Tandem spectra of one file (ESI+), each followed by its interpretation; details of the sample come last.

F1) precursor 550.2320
(83.050, 18.1) <C5H7O+>,(85.029, 6.4) <C4H5O2+>,(95.086, 6.0) <C7H11+>,(115.039, 6.1) <C5H7O3+>,(122.027, 14.6) <C3H8NO2S+>,(133.101, 27.9) <C10H13+>,(135.117, 28.7) <C10H15+>,(137.096, 22.4) <C9H13O+>,(149.096, 7.9) <C10H13O+>,(165.091, 6.9) <C10H13O2+>,(171.117, 6.1) <C13H15+>,(177.054, 5.1) <C10H9O3+>,(189.128, 6.2) <C13H17O+>,(191.107, 30.8) <C12H15O2+>,(203.143, 35.7) <C14H19O+>,(209.117, 11.4) <C12H17O3+>,(221.154, 12.0) <C14H21O2+>,(231.138, 100.0) <C15H19O2+>,(249.148, 65.4) <C15H21O3+>,(267.159, 60.3) <C15H23O4+>,(284.079, 5.4) <C9H18NO7S+>,(388.179, 10.4) <C18H30NO6S+>
-> C24H40NO11S+; most likely C24H39NO11S as [M+H]+. No structure assigned. Class: Prenol lipids. tR 4.0 min.

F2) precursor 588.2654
(147.044, 6.7) <C9H7O2+>,(149.060, 6.9) <C9H9O2+>,(151.075, 9.4) <C9H11O2+>,(153.055, 65.2) <C8H9O3+>,(163.075, 32.0) <C10H11O2+>,(167.070, 100.0) <C9H11O3+>,(179.070, 44.5) <C10H11O3+>,(181.086, 5.0) <C10H13O3+>,(187.076, 5.5) <C12H11O2+>,(193.086, 12.3) <C11H13O3+>,(219.102, 8.0) <C13H15O3+>,(223.096, 6.2) <C12H15O4+>,(233.117, 5.0) <C14H17O3+>,(237.112, 7.2) <C13H17O4+>,(309.112, 4.7) <C19H17O4+>,(341.138, 34.1),(373.164, 51.6),(391.175, 53.4) <C21H27O7+>,(403.080, 5.0),(445.090, 6.7),(547.126, 4.9),(588.267, 6.6) <C27H42NO13+ precursor>
-> C27H42NO13+; most likely C27H38O13 as [M+NH4]+. No structure assigned. Class: Lignan glycosides. tR 4.1 min.

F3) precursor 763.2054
(73.924, 5.3),(138.840, 5.7),(154.968, 5.2),(331.100, 22.2) <C12H20NaO9+>,(574.635, 6.9),(617.146, 100.0) <C27H30NaO15+>,(763.208, 56.9) <C33H40NaO19+ precursor>
-> The ion is C33H40NaO19+. tR 4.1 min.
Structure candidates for C33H40O19 [M+Na]+, most likely first: CC1OC(Oc2c(-c3ccc(O)cc3)oc3cc(OC4OC(CO)C(O)C(O)C4OC4OC(C)C(O)C(O)C4O)cc(O)c3c2=O)C(O)C(O)C1O 0.20; CC1OC(OCC2OC(Oc3c(-c4ccc(O)cc4)oc4cc(C5OC(CO)C(O)C(O)C5O)cc(O)c4c3=O)C(O)C(O)C2O)C(O)C(O)C1O 0.10; CC1OC(Oc2cc(O)c3c(=O)c(O)c(-c4ccc(OC5C(CO)OC(OC6C(C)OC(O)C(O)C6O)C(O)C5O)cc4)oc3c2)C(O)C(O)C1O 0.06; other 0.64

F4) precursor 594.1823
(85.029, 3.4),(91.055, 1.1),(97.029, 100.0) <C5H5O2+>,(103.039, 2.1),(106.029, 4.0),(124.040, 3.0),(127.039, 5.2) <C6H7O3+>,(145.050, 4.6) <C6H9O4+>,(163.061, 3.4),(177.054, 2.2),(205.071, 4.8) <C8H13O6+>,(220.060, 54.3) <C11H10NO4+>,(238.071, 8.4) <C11H12NO5+>,(254.066, 2.2),(256.082, 1.5),(289.092, 2.8),(307.102, 5.1) <C12H19O9+>,(400.123, 16.0) <C17H22NO10+>
-> Best ion formula, uncertain: C27H32NO14+. tR 4.2 min.

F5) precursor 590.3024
(50.979, 3.9),(71.050, 25.3) <C4H7O+>,(83.050, 8.3) <C5H7O+>,(85.029, 100.0) <C4H5O2+>,(97.029, 7.4) <C5H5O2+>,(111.045, 10.7) <C6H7O2+>,(127.039, 15.0) <C6H7O3+>,(129.055, 80.8) <C6H9O3+>,(138.856, 5.3),(145.050, 26.0) <C6H9O4+>,(147.065, 38.9) <C6H11O4+>,(163.060, 10.4) <C6H11O5+>,(211.097, 12.3) <C11H15O4+>,(255.087, 7.9) <C12H15O6+>,(273.097, 6.7) <C12H17O7+>,(309.119, 12.3) <C12H21O9+>,(392.334, 15.9),(410.343, 6.7),(410.438, 5.6),(455.279, 5.8),(462.933, 6.3)
-> C24H48NO15+; most likely C24H44O15 as [M+NH4]+. No structure assigned. tR 4.2 min.

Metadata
Sample origin: Epiphyllum oxypetalum
MS platform: Orbitrap Fusion
Setting: botanical garden, adult live plants
Material: leaf
Title: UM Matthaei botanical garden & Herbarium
